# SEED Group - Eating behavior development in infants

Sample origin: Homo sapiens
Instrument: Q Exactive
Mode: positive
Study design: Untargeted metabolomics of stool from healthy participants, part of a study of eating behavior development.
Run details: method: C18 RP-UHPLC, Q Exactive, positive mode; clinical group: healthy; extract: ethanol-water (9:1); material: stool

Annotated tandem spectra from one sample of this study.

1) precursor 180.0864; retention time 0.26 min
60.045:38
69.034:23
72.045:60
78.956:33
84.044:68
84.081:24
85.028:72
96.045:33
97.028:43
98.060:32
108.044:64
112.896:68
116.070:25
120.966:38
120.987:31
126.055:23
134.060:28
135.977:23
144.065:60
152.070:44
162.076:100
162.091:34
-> Main product ions: 162.076 C6H12NO4+, 144.065 C6H10NO3+, 108.044 C6H6NO+, 85.028 C4H5O2+, 84.044 C4H6NO+, 72.045 C3H6NO+. Ion formula C6H14NO5+; adduct and structure open. Confidence 1.00.
Candidates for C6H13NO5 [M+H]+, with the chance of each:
  Glucosamine, NC1C(O)OC(CO)C(O)C1O (25%)
  2-amino-3,4,5,6-tetrahydroxyhexanal, NC(C=O)C(O)C(O)C(O)CO (9%)
  Nojirimycin, OCC1NC(O)C(O)C(O)C1O (7%)
  3-amino-3-deoxy-glucopyranose, NC1C(O)C(O)OC(CO)C1O (6%)
  something else (53%)

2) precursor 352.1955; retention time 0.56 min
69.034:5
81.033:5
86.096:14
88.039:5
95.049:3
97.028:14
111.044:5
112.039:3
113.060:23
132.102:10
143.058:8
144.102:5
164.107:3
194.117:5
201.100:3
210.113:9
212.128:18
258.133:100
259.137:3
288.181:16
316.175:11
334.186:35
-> Ion formula C15H30NO8+; adduct and structure open. Likely class: Carboxylic acids and derivatives. Confidence 0.93.

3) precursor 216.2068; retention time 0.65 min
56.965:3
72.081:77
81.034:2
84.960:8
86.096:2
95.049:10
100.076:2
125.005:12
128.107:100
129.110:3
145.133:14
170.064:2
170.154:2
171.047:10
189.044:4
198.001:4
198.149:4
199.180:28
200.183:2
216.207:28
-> C11H26N3O+; most likely C11H25N3O as [M+H]+. No structure assigned. Likely class: Carboximidic acids and derivatives. Confidence 0.96.
Candidates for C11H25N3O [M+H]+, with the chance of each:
  CCCC(=O)NCCCNCCCCN (in silico) (11%)
  N-[3-(4-aminobutylamino)propyl]-2-methylpropanamide, CC(C)C(=O)NCCCNCCCCN (in silico) (4%)
  something else (85%)

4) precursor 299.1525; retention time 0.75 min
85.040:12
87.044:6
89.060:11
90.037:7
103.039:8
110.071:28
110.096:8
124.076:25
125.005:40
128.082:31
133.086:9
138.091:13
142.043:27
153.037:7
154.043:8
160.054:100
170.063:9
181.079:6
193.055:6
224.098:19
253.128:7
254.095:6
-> C13H23N4O2S+; most likely C13H22N4O2S as [M+H]+. No structure assigned. Likely class: Organonitrogen compounds. Confidence 0.90.

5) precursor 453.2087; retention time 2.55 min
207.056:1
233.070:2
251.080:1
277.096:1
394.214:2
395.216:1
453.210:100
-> No confident match or formula.

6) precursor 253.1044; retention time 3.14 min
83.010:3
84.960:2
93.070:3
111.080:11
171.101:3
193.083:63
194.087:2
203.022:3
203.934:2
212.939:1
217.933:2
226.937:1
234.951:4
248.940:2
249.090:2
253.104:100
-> C11H18NaO5+; most likely C11H18O5 as [M+Na]+. No structure assigned. Confidence 0.95.

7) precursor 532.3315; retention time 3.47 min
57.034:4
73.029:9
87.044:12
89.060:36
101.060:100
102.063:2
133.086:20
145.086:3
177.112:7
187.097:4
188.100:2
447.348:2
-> Fragments: 101.060 C5H9O2+, 89.060 C4H9O2+, 87.044 C4H7O2+. C23H50NO12+; most likely C23H46O12 as [M+NH4]+. No structure assigned. Confidence 0.93.
Candidates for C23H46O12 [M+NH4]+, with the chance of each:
  COC(=O)CCCOCCOCCOCCOCCOCCOCCOCCOCCOCCO (in silico) (4%)
  CCOC(=O)CCOCCOCCOCCOCCOCCOCCOCCOCCOCCO (4%)
  OCCOCCOCCOCCOCCOCCOCCOCCOCCOCCOCC1CO1 (3%)
  something else (89%)

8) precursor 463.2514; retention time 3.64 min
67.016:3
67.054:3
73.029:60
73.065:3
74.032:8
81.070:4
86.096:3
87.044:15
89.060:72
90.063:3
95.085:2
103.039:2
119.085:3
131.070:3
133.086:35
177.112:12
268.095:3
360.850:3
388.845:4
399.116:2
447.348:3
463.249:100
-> C20H40NaO10+; most likely C20H40O10 as [M+Na]+. No structure assigned. Another ion of the same compound would help confirm this. Confidence 0.91.

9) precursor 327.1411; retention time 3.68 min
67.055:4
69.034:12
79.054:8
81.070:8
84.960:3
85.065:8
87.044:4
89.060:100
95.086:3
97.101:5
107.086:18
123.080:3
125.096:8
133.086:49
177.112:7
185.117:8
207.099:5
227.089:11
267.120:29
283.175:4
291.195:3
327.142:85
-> Peaks explained: 267.120 C12H20NaO5+, 89.060 C4H9O2+. C14H24NaO7+; most likely C14H24O7 as [M+Na]+. No structure assigned. Confidence 0.93.

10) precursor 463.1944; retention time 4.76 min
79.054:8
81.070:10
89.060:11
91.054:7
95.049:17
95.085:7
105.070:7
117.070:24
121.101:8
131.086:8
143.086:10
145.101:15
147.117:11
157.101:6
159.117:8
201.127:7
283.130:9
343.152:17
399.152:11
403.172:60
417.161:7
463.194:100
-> C22H32NaO9+; most likely C22H32O9 as [M+Na]+. No structure assigned. Confidence 0.95.

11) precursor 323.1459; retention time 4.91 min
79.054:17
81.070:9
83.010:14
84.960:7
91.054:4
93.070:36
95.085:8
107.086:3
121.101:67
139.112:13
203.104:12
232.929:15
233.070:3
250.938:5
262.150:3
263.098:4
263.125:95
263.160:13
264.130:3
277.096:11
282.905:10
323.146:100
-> Main product ions: 263.125 C13H20NaO4+, 139.112 C9H15O+, 121.101 C9H13+, 93.070 C7H9+, 83.010 C2H4NaO2+, 79.054 C6H7+. C15H24NaO6+; most likely C15H24O6 as [M+Na]+. No structure assigned. Confidence 0.92.

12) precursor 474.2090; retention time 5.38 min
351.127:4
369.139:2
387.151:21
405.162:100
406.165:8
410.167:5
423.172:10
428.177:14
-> Not annotated.

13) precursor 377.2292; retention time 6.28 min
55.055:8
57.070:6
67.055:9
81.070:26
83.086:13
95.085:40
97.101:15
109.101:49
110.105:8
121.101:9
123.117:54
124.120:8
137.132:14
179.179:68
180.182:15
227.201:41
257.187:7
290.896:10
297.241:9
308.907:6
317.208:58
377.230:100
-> C20H34NaO5+; most likely C20H34O5 as [M+Na]+. No structure assigned. Confidence 0.97.

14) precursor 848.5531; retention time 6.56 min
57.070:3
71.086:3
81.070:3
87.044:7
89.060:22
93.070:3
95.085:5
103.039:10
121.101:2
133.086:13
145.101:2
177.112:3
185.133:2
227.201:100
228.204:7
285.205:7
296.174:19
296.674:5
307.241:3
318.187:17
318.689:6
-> Assigned ions: 227.201 C14H27O2+, 103.039 C4H7O3+, 89.060 C4H9O2+, 87.044 C4H7O2+. C40H82NO17+; most likely C40H78O17 as [M+NH4]+. No structure assigned. Likely class: Carboxylic acids and derivatives. Confidence 0.90.
Candidates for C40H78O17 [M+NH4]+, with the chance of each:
  CCCCCCCCCCCC(=O)OCCOCCOCCOCCOCCOCCOCCOCCOCCOCCOCCOCCOCCOCC(=O)O (in silico) (19%)
  something else (81%)

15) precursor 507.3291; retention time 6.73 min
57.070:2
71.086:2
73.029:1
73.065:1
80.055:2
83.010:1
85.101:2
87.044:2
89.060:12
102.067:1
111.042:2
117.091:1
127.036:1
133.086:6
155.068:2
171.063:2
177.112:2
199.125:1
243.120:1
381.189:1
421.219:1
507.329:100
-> Main product ions: 155.068 C6H12NaO3+, 85.101 C6H13+, 71.086 C5H11+, 57.070 C4H9+. C27H48NaO7+; most likely C27H48O7 as [M+Na]+. No structure assigned. Confidence 0.96.
Candidates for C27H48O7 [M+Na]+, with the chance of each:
  CCCCCCC(C)(C)c1ccc(OCCOCCOCCOCCOCCOCCO)cc1 (35%)
  CCCCCCCCCc1ccc(OCCOCCOCCOCCOCCOCCO)cc1 (6%)
  something else (59%)

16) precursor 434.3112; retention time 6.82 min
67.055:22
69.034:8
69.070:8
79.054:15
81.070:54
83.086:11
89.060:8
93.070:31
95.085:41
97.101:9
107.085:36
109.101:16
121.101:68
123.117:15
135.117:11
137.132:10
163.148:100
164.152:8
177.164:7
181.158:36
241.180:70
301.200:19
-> C22H44NO7+; most likely C22H40O7 as [M+NH4]+. No structure assigned. Confidence 0.98.

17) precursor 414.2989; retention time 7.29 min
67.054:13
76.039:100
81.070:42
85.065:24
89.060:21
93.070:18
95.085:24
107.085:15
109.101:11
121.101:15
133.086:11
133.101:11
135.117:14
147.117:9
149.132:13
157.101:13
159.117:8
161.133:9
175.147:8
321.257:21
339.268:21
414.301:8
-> Peaks explained: 81.070 C6H9+, 76.039 C2H6NO2+. Glycoursodeoxycholic acid, CC(CCC(=O)NCC(=O)O)C1CCC2C3C(O)CC4CC(O)CCC4(C)C3CCC12C or a close isomer (C26H43NO5, [M+H-2H2O]+). Likely class: Steroids and steroid derivatives. Confidence 0.93.
Candidates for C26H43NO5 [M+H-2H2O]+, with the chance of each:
  Glycoursodeoxycholic acid, CC(CCC(=O)NCC(=O)O)C1CCC2C3C(O)CC4CC(O)CCC4(C)C3CCC12C (38%)
  glycodeoxycholic acid, CC(CCC(=O)NCC(=O)O)C1CCC2C3CCC4CC(O)CCC4(C)C3CC(O)C12C (3%)
  Glycohyodeoxycholic acid, CC(CCC(=O)NCC(=O)O)C1CCC2C3CC(O)C4CC(O)CCC4(C)C3CCC12C (3%)
  something else (56%)
